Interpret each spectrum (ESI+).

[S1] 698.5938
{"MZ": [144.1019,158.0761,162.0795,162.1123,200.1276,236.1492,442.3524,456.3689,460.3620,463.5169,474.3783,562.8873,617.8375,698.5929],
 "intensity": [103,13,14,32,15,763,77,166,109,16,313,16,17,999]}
Level 3: DGTS 31:0 | C41H79NO7 | [M+H]+. Observed at 10.0 min.
Peak assignments: 698.5929 C41H80NO7+ precursor; 474.3783 C26H52NO6+; 460.3620 C25H50NO6+; 456.3689 C26H50NO5+; 442.3524 C25H48NO5+; 236.1492 C10H22NO5+; 162.1123 C7H16NO3+; 144.1019 C7H14NO2+

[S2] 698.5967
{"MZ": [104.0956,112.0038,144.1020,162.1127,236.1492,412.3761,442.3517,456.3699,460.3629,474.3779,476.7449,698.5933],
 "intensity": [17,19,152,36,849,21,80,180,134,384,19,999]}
DGTS or DGTA betaine lipid; DGTS 31:0; C41H79NO7; [M+H]+. Only the total of carbons and double bonds is known. Observed at 10.0 min.
Peak assignments: 698.5933 C41H80NO7+ precursor; 474.3779 C26H52NO6+; 460.3629 C25H50NO6+; 456.3699 C26H50NO5+; 442.3517 C25H48NO5+; 236.1492 C10H22NO5+; 162.1127 C7H16NO3+; 144.1020 C7H14NO2+

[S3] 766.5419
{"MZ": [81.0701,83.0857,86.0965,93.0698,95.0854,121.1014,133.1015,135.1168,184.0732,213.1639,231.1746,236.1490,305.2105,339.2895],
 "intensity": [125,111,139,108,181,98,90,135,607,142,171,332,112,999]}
Level 4: C43H77NO8P+. Observed at 10.0 min.
Peak assignments: 339.2895 C21H39O3+; 305.2105 C19H29O3+; 236.1490 C10H22NO5+; 231.1746 C16H23O+; 213.1639 C16H21+; 184.0732 C5H15NO4P+; 135.1168 C10H15+; 133.1015 C10H13+; 121.1014 C9H13+; 95.0854 C7H11+; 93.0698 C7H9+; 86.0965 C5H12N+; 83.0857 C6H11+; 81.0701 C6H9+

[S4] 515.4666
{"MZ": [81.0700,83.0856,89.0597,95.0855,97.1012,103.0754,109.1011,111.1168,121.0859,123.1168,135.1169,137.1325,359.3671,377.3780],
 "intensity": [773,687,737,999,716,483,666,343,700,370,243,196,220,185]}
Ion C31H63O5+; neutral C31H62O5, RDBE 1; structure open. Observed at 10.0 min.
Peak assignments: 137.1325 C10H17+; 135.1169 C10H15+; 123.1168 C9H15+; 121.0859 C5H13O3+; 111.1168 C8H15+; 109.1011 C8H13+; 103.0754 C5H11O2+; 97.1012 C7H13+; 95.0855 C7H11+; 83.0856 C6H11+; 81.0700 C6H9+

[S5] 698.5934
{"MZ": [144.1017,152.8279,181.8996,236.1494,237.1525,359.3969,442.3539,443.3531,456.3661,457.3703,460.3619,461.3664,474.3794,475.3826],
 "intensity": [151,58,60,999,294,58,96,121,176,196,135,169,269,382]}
Lipid: DGTS 31:0 (C41H79NO7, [M+H]+). Observed at 10.0 min.
Peak assignments: 474.3794 C26H52NO6+; 460.3619 C25H50NO6+; 442.3539 C25H48NO5+; 236.1494 C10H22NO5+; 144.1017 C7H14NO2+

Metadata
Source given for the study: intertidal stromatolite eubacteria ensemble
Acquired on: Q Exactive
Preparation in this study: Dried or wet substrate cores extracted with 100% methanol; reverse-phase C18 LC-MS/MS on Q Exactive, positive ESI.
Extract: methanol (100%)
Core depth: bottom
Method: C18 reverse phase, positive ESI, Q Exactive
Setting: Lower of pool
Material: stromatolite substrate core
Time: day 1
Study: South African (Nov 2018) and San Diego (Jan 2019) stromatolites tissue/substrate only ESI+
